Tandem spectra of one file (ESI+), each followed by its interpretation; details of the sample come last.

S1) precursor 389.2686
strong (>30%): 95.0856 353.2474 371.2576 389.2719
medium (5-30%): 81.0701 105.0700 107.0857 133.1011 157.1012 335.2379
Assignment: Unknown. Retention time: 4.5 min.

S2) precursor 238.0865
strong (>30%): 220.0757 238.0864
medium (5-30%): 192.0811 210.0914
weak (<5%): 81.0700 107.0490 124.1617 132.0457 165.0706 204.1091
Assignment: Likely formula C15H11NO2 ([M+H]+, ion C15H12NO2+). Retention time: 4.6 min.
Annotated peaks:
192.0811: C14H10N+ (CH2O2 lost)
210.0914: C14H12NO+ (CO lost)
220.0757: C15H10NO+ (H2O lost)
238.0864: C15H12NO2+ (precursor)
Structure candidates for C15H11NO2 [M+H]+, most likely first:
3-[(2-hydroxyphenyl)methylidene]-1H-indol-2-one, O=C1Nc2ccccc2C1=Cc1ccccc1O (0.10)
3-[(4-hydroxyphenyl)methylidene]-1H-indol-2-one, O=C1Nc2ccccc2C1=Cc1ccc(O)cc1 (0.07)
2-[(2-hydroxyphenyl)methylidene]-1H-indol-3-one, O=C1C(=Cc2ccccc2O)Nc2ccccc21 (0.04)
none of these (0.79)

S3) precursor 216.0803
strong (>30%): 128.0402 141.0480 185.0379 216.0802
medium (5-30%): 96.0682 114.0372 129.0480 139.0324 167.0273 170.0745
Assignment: Ion formula C8H14N3O2S+; adduct and structure open. Class: Carboxylic acids and derivatives. Retention time: 4.7 min.
Annotated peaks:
114.0372: C5H8NS+
129.0480: C5H9N2S+ (C3H5NO2 lost)
139.0324: C6H7N2S+ (C2H7NO2 lost)
141.0480: C6H9N2S+ (C2H5NO2 lost)
167.0273: C7H7N2OS+ (CH7NO lost)
170.0745: C7H12N3S+ (CH2O2 lost)
185.0379: C7H9N2O2S+ (CH5N lost)
216.0802: C8H14N3O2S+ (precursor)

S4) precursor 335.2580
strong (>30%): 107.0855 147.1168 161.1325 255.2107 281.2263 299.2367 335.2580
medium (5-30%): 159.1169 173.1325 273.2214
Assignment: Formula C21H34O3, ion [M+H]+. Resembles 11-Keto-pregnanediol (CC(O)C1CCC2C3CCC4CC(O)CCC4(C)C3C(=O)CC12C) but not peak for peak; possibly an isomer. Compound class: Lipids and lipid-like molecules > Steroids and steroid derivatives. Retention time: 4.7 min.
Annotated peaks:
107.0855: C8H11+
159.1169: C12H15+
161.1325: C12H17+
173.1325: C13H17+
255.2107: C19H27+ (C2H8O3 lost)
281.2263: C21H29+ (3 H2O lost)
299.2367: C21H31O+ (2 H2O lost)
335.2580: C21H35O3+ (precursor)

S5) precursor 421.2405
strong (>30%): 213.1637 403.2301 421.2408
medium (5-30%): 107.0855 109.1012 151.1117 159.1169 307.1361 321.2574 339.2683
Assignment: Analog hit: Lithocholic acid | CC(CCC(=O)O)C1CCC2C3CCC4CC(O)CCC4(C)C3CCC12C | [M+H-2H2O]+ | delta +79.9568 | +O3S. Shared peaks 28, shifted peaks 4. Ion formula C24H37O4S+. Treat the relationship as a lead only. Retention time: 4.8 min.
Annotated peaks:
107.0855: C8H11+
109.1012: C8H13+
159.1169: C12H15+
213.1637: C16H21+
307.1361: C17H23O3S+
403.2301: C24H35O3S+ (H2O lost)
421.2408: C24H37O4S+ (precursor)

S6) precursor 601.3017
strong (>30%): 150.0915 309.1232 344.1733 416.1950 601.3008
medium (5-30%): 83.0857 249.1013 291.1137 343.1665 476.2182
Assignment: Likely formula C34H40N4O6 ([M+H]+, ion C34H41N4O6+). Class: Tetrapyrroles and derivatives. Retention time: 4.8 min.
Annotated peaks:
83.0857: C6H11+
150.0915: C9H12NO+
291.1137: C18H15N2O2+
309.1232: C18H17N2O3+
344.1733: C19H24N2O4+•
416.1950: C22H28N2O6+•
476.2182: C27H30N3O5+
601.3008: C34H41N4O6+ (precursor)

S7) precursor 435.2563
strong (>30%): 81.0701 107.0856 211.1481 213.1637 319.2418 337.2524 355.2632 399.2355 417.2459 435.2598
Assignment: Not annotated. Retention time: 4.7 min.

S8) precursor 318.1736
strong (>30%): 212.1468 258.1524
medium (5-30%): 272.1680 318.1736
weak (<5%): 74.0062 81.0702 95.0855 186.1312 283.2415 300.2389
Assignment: Likely formula C15H27NO4S ([M+H]+, ion C15H28NO4S+). Class: Carboxylic acids and derivatives. Retention time: 4.6 min.
Annotated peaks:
74.0062: C2H4NS+
212.1468: C12H22NS+
258.1524: C13H24NO2S+ (C2H4O2 lost)
272.1680: C14H26NO2S+ (CH2O2 lost)
318.1736: C15H28NO4S+ (precursor)

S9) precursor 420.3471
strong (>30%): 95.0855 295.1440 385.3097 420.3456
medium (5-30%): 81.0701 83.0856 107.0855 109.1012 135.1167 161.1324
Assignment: Ion formula C26H46NO3+; adduct and structure open. Class: Steroids and steroid derivatives. Retention time: 4.7 min.
Annotated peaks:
81.0701: C6H9+
83.0856: C6H11+
95.0855: C7H11+
107.0855: C8H11+
109.1012: C8H13+
161.1324: C12H17+
385.3097: C26H41O2+ (H2O + NH3 lost)
420.3456: C26H46NO3+ (precursor)

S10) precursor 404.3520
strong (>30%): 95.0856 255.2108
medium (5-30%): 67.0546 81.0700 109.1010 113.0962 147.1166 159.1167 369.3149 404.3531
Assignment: Ion formula C26H46NO2+; adduct and structure open. Class: Steroids and steroid derivatives. Retention time: 4.6 min.
Annotated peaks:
67.0546: C5H7+
81.0700: C6H9+
95.0856: C7H11+
109.1010: C8H13+
113.0962: C7H13O+
159.1167: C12H15+
369.3149: C26H41O+ (H2O + NH3 lost)
404.3531: C26H46NO2+ (precursor)

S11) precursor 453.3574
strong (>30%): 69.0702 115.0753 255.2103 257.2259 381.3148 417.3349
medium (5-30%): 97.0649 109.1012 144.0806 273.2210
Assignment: Likely formula C27H48O5 ([M+H]+, ion C27H49O5+). Class: Steroids and steroid derivatives. Retention time: 4.8 min.
Annotated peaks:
69.0702: C5H9+
97.0649: C6H9O+
109.1012: C8H13+
115.0753: C6H11O2+
381.3148: C27H41O+ (H8O4 lost)

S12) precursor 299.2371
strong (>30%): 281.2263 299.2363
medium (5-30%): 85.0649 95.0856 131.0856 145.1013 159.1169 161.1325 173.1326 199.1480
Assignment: [M+H-H2O]+, C21H32O2, CC(=O)C1CCC2C3CC=C4CC(O)CCC4(C)C3CCC12C, pregnenolone [level 2]. Belongs to Lipids and lipid-like molecules > Steroids and steroid derivatives. Retention time: 4.5 min.
Annotated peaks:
85.0649: C5H9O+
95.0856: C7H11+
131.0856: C10H11+
159.1169: C12H15+
161.1325: C12H17+
173.1326: C13H17+
199.1480: C15H19+
281.2263: C21H29+ (H2O lost)
299.2363: C21H31O+ (precursor)

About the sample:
Source given for the study: environmental samples
Instrument: Q Exactive
Study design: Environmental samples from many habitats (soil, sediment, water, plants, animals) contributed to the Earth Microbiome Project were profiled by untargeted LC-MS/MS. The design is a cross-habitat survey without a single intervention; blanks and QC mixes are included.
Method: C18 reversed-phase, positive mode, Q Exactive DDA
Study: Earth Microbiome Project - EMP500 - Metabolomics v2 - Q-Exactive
